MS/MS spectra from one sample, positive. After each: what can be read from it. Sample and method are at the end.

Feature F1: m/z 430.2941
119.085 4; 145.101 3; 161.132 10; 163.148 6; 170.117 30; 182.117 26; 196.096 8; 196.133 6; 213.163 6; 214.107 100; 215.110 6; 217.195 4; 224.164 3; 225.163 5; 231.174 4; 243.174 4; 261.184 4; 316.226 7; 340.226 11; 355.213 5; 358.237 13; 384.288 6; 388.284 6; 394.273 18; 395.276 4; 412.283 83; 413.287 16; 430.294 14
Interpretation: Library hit: CCC(C)c1c(O)c(C(=O)C2C3C(C)CC(C)CC3C=CC2C2(C)OC2C)c(O)n1C; C26H39NO4; [M+H]+. Retention 643 s.
Peaks:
- 430.294 C26H40NO4+ (precursor)
- 412.283 C26H38NO3+
- 394.273 C26H36NO2+
- 388.284 C24H38NO3+
- 384.288 C25H38NO2+
- 358.237 C22H32NO3+ from *C1C=CC2CC(C)CC(C)C2C1C(=O)c1c(O)c(C(C)CC)n(C)c1O
- 340.226 C22H30NO2+
- 316.226 C20H30NO2+
- 261.184 C17H25O2+ from *C(=O)C1C2C(C)CC(C)CC2C=CC1C1(C)OC1C
- 243.174 C17H23O+
- 231.174 C16H23O+
- 225.163 C17H21+
- 224.164 C13H22NO2+
- 217.195 C16H25+
- 214.107 C10H16NO4+
- 213.163 C16H21+
- 196.133 C11H18NO2+
- 196.096 C10H14NO3+ from *C(=O)c1c(O)c(C(C)CC)n(C)c1O
- 182.117 C10H16NO2+
- 170.117 C9H16NO2+ from *c1c(O)c(C(C)CC)n(C)c1O
- 163.148 C12H19+
- 161.132 C12H17+
- 145.101 C11H13+
- 119.085 C9H11+

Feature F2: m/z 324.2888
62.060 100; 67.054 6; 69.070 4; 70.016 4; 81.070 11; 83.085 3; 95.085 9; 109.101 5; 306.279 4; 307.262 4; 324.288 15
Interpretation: Ion formula C20H38NO2+; adduct and structure open. Likely class: Organonitrogen compounds. Estimated probability 1.00. Retention 656 s.
Peaks:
- 324.288 C20H38NO2+ (precursor)
- 306.279 C20H36NO+
- 109.101 C8H13+
- 95.085 C7H11+
- 81.070 C6H9+
- 67.054 C5H7+
- 62.060 C2H8NO+

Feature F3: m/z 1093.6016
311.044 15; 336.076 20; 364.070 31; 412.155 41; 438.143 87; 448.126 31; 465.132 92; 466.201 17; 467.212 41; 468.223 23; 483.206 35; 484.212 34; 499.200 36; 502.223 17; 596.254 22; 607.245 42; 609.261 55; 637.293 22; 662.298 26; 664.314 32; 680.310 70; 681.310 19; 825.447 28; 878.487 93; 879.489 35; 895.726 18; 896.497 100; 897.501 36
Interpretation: No annotation. Retention 644 s.

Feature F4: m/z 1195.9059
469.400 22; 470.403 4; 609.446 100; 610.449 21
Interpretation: No confident match or formula. Retention 647 s.

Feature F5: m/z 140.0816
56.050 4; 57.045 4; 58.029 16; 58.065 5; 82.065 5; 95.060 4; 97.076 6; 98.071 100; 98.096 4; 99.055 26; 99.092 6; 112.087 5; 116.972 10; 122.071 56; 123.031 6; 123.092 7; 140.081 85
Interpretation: Ion formula C6H10N3O+; adduct and structure open. Estimated probability 0.99. Retention 652 s.
Peaks:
- 140.081 C6H10N3O+ (precursor)
- 122.071 C6H8N3+
- 112.087 C5H10N3+
- 99.055 C4H7N2O+
- 98.071 C4H8N3+
- 97.076 C5H9N2+
- 95.060 C5H7N2+
- 82.065 C5H8N+
- 58.065 C3H8N+
- 58.029 C2H4NO+
- 56.050 C3H6N+

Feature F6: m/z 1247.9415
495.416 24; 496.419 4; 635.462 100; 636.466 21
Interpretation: Not annotated. Retention 651 s.

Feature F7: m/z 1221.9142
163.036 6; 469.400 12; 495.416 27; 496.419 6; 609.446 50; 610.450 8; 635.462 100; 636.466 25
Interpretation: Not annotated. Retention 650 s.

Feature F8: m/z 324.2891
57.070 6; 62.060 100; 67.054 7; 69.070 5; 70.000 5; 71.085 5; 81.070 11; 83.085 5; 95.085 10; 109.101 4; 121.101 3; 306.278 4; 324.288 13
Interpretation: Ion formula C20H38NO2+; adduct and structure open. Likely class: Organonitrogen compounds. Estimated probability 1.00. Retention 645 s.
Peaks:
- 324.288 C20H38NO2+ (precursor)
- 109.101 C8H13+
- 95.085 C7H11+
- 83.085 C6H11+
- 81.070 C6H9+
- 71.085 C5H11+
- 69.070 C5H9+
- 67.054 C5H7+
- 62.060 C2H8NO+
- 57.070 C4H9+

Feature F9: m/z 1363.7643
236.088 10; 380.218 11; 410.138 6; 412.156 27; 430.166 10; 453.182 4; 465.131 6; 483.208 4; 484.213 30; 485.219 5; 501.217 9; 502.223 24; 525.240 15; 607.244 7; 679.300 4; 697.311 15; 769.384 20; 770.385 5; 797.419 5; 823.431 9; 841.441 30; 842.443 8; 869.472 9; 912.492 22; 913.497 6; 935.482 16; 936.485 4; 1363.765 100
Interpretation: No annotation. Retention 655 s.

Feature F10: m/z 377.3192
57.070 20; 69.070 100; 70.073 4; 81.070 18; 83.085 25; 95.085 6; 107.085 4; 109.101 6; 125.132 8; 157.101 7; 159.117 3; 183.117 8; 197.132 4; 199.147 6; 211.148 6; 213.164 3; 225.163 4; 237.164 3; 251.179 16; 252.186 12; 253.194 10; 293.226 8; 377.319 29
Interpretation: Ion formula C28H41+; adduct and structure open. Likely class: Steroids and steroid derivatives. Estimated probability 1.00. Retention 646 s.
Peaks:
- 377.319 C28H41+ (precursor)
- 293.226 C22H29+
- 253.194 C19H25+
- 252.186 C19H24+•
- 251.179 C19H23+
- 211.148 C16H19+
- 199.147 C15H19+
- 183.117 C14H15+
- 157.101 C12H13+
- 125.132 C9H17+
- 109.101 C8H13+
- 107.085 C8H11+
- 95.085 C7H11+
- 83.085 C6H11+
- 81.070 C6H9+
- 69.070 C5H9+
- 57.070 C4H9+

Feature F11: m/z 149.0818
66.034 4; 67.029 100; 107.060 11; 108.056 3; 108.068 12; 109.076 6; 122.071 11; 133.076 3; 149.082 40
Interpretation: Ion formula C7H9N4+; adduct and structure open. Estimated probability 1.00. Retention 650 s.
Peaks:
- 149.082 C7H9N4+ (precursor)
- 122.071 C6H8N3+
- 109.076 C6H9N2+
- 108.068 C6H8N2+•
- 107.060 C6H7N2+
- 67.029 C3H3N2+
- 66.034 C4H4N+

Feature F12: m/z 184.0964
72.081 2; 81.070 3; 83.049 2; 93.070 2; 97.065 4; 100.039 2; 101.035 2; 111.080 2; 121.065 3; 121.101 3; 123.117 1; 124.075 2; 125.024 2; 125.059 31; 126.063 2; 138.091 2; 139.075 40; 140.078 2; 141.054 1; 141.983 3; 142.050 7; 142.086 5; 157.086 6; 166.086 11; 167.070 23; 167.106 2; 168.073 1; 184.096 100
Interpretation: Ion C9H14NO3+, likely [M+H]+ of C9H13NO3; structure open. Estimated probability 0.92. Retention 649 s.
Peaks:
- 184.096 C9H14NO3+ (precursor)
- 167.070 C9H11O3+
- 166.086 C9H12NO2+
- 157.086 C8H13O3+
- 142.086 C7H12NO2+
- 142.050 C6H8NO3+
- 139.075 C8H11O2+
- 138.091 C8H12NO+
- 125.059 C7H9O2+
- 125.024 C6H5O3+
- 124.075 C7H10NO+
- 121.065 C8H9O+
- 111.080 C7H11O+
- 97.065 C6H9O+
- 93.070 C7H9+
- 83.049 C5H7O+
- 81.070 C6H9+
- 72.081 C4H10N+
Structure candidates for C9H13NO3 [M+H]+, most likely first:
- 3-Aipta, CC(=O)C1=C(O)C(C(C)C)NC1=O: 0.15
- other: 0.85

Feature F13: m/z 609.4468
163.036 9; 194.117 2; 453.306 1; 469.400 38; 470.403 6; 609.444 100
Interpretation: No confident match or formula. Retention 656 s.

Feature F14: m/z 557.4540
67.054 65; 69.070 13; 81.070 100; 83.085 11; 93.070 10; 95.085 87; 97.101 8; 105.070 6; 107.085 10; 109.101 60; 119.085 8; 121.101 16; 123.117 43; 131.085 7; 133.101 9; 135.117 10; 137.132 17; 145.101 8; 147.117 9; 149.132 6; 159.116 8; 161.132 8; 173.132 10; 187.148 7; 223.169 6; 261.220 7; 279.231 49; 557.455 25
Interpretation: Ion formula C36H61O4+; adduct and structure open. Likely class: Fatty Acyls. Estimated probability 1.00. Retention 654 s.
Peaks:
- 557.455 C36H61O4+ (precursor)
- 279.231 C18H31O2+
- 261.220 C18H29O+
- 223.169 C14H23O2+
- 187.148 C14H19+
- 173.132 C13H17+
- 161.132 C12H17+
- 159.116 C12H15+
- 149.132 C11H17+
- 147.117 C11H15+
- 145.101 C11H13+
- 137.132 C10H17+
- 135.117 C10H15+
- 133.101 C10H13+
- 131.085 C10H11+
- 123.117 C9H15+
- 119.085 C9H11+
- 109.101 C8H13+
- 107.085 C8H11+
- 105.070 C8H9+
- 97.101 C7H13+
- 95.085 C7H11+
- 93.070 C7H9+
- 83.085 C6H11+
- 81.070 C6H9+
- 69.070 C5H9+
- 67.054 C5H7+

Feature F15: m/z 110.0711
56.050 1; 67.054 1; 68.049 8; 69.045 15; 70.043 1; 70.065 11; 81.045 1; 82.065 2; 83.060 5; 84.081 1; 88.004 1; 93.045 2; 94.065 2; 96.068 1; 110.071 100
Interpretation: Ion formula C5H8N3+; adduct and structure open. Estimated probability 1.00. Retention 643 s.
Peaks:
- 110.071 C5H8N3+ (precursor)
- 93.045 C5H5N2+
- 83.060 C4H7N2+
- 81.045 C4H5N2+
- 70.065 C4H8N+
- 69.045 C3H5N2+
- 68.049 C4H6N+
- 56.050 C3H6N+

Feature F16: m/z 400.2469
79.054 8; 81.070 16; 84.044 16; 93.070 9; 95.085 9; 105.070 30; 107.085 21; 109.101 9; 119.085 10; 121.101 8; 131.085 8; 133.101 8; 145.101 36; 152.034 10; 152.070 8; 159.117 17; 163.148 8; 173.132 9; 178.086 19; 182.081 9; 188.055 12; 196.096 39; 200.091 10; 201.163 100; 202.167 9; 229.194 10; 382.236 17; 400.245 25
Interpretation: C24H33NO4, [M+H]+: Altersetin or an isomer (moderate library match). CC=CC=CC1C=CC2CC(C)CCC2C1(C)C(O)=C1C(=O)C(C(C)O)N=C1O The spectrum does not separate it from CC=CC=CC1C=CC2CC(C)CCC2C1(C)C(=O)c1c(O)[nH]c(C(C)O)c1O. Class: Organoheterocyclic compounds > Pyrrolines. Retention 646 s.
Peaks:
- 400.245 C24H34NO4+ (precursor)
- 382.236 C24H32NO3+
- 201.163 C15H21+
- 196.096 C10H14NO3+
- 182.081 C9H12NO3+
- 178.086 C10H12NO2+
- 173.132 C13H17+
- 163.148 C12H19+
- 159.117 C12H15+
- 152.070 C8H10NO2+
- 152.034 C7H6NO3+
- 145.101 C11H13+
- 133.101 C10H13+
- 131.085 C10H11+
- 119.085 C9H11+
- 109.101 C8H13+
- 107.085 C8H11+
- 105.070 C8H9+
- 95.085 C7H11+
- 93.070 C7H9+
- 84.044 C4H6NO+
- 81.070 C6H9+
- 79.054 C6H7+

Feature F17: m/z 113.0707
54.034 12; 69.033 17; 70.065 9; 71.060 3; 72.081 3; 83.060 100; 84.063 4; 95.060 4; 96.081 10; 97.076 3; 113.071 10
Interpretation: Ion formula C5H9N2O+; adduct and structure open. Estimated probability 1.00. Retention 656 s.
Peaks:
- 113.071 C5H9N2O+ (precursor)
- 95.060 C5H7N2+
- 83.060 C4H7N2+
- 70.065 C4H8N+
- 69.033 C4H5O+
- 54.034 C3H4N+

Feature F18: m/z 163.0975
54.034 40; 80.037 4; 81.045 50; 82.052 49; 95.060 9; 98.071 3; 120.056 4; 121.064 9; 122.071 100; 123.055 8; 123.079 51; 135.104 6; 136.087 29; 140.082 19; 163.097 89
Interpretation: Ion formula C8H11N4+; adduct and structure open. Estimated probability 1.00. Retention 652 s.
Peaks:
- 163.097 C8H11N4+ (precursor)
- 136.087 C7H10N3+
- 123.079 C6H9N3+•
- 122.071 C6H8N3+
- 95.060 C5H7N2+
- 81.045 C4H5N2+
- 54.034 C3H4N+

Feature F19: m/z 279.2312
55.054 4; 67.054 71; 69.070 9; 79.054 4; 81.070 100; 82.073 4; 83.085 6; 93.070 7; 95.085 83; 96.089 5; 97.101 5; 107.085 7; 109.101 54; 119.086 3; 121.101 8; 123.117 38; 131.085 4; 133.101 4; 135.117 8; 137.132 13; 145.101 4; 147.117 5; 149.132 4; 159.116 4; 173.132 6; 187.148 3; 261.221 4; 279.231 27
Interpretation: Ion formula C18H31O2+; adduct and structure open. Likely class: Fatty Acyls. Estimated probability 1.00. Retention 651 s.
Peaks:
- 279.231 C18H31O2+ (precursor)
- 147.117 C11H15+
- 137.132 C10H17+
- 135.117 C10H15+
- 131.085 C10H11+
- 123.117 C9H15+
- 109.101 C8H13+
- 107.085 C8H11+
- 97.101 C7H13+
- 95.085 C7H11+
- 93.070 C7H9+
- 83.085 C6H11+
- 81.070 C6H9+
- 79.054 C6H7+
- 69.070 C5H9+
- 67.054 C5H7+
- 55.054 C4H7+

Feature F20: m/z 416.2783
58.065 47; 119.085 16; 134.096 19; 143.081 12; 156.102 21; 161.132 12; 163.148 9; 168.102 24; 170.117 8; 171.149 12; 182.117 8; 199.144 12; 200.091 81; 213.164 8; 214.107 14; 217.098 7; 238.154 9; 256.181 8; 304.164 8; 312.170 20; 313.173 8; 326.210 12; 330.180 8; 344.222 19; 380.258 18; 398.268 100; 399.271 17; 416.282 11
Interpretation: Ion C25H38NO4+, likely [M+H]+ of C25H37NO4; structure open. Estimated probability 0.98. Retention 653 s.
Peaks:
- 416.282 C25H38NO4+ (precursor)
- 398.268 C25H36NO3+
- 380.258 C25H34NO2+
- 344.222 C21H30NO3+
- 326.210 C21H28NO2+
- 214.107 C10H16NO4+
- 213.164 C16H21+
- 200.091 C9H14NO4+
- 182.117 C10H16NO2+
- 170.117 C9H16NO2+
- 168.102 C9H14NO2+
- 163.148 C12H19+
- 161.132 C12H17+
- 156.102 C8H14NO2+
- 134.096 C9H12N+
- 119.085 C9H11+
- 58.065 C3H8N+
Structure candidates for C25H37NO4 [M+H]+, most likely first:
- CC1CC(C)C2C(C=CC(C3(C)OC3C)C2C(=O)C2=C(O)C(C(C)C)N(C)C2=O)C1: 0.27
- other: 0.73

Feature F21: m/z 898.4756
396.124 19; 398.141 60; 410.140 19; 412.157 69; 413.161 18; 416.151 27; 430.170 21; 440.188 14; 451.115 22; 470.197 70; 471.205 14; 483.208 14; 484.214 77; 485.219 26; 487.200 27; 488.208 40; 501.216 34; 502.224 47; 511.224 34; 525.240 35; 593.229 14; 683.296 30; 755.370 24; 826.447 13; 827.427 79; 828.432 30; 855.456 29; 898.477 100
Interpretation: No confident match or formula. Retention 642 s.

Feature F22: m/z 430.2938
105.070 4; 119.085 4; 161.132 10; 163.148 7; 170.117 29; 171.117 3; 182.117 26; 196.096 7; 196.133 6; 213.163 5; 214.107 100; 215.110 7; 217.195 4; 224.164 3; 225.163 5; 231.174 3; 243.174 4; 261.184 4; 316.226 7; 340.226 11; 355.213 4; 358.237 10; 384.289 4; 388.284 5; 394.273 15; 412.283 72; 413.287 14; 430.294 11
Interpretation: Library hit: CCC(C)c1c(O)c(C(=O)C2C3C(C)CC(C)CC3C=CC2C2(C)OC2C)c(O)n1C; C26H39NO4; [M+H]+. Retention 653 s.
Peaks:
- 430.294 C26H40NO4+ (precursor)
- 412.283 C26H38NO3+
- 394.273 C26H36NO2+
- 388.284 C24H38NO3+
- 384.289 C25H38NO2+
- 358.237 C22H32NO3+ from *C1C=CC2CC(C)CC(C)C2C1C(=O)c1c(O)c(C(C)CC)n(C)c1O
- 340.226 C22H30NO2+
- 316.226 C20H30NO2+
- 261.184 C17H25O2+ from *C(=O)C1C2C(C)CC(C)CC2C=CC1C1(C)OC1C
- 243.174 C17H23O+
- 231.174 C16H23O+
- 225.163 C17H21+
- 224.164 C13H22NO2+
- 217.195 C16H25+
- 214.107 C10H16NO4+
- 213.163 C16H21+
- 196.133 C11H18NO2+
- 196.096 C10H14NO3+ from *C(=O)c1c(O)c(C(C)CC)n(C)c1O
- 182.117 C10H16NO2+
- 171.117 C13H15+
- 170.117 C9H16NO2+ from *c1c(O)c(C(C)CC)n(C)c1O
- 163.148 C12H19+
- 161.132 C12H17+
- 119.085 C9H11+
- 105.070 C8H9+

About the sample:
Organism or sample type: Alternaria
Acquired on: Q Exactive
Material: fungal culture extract
Method: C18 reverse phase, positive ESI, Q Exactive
Time: 3 weeks
Extract: ethyl acetate
Project: Chemical and Genetic Fungal Diversity
Keywords: LCMS, ALTERNARIA
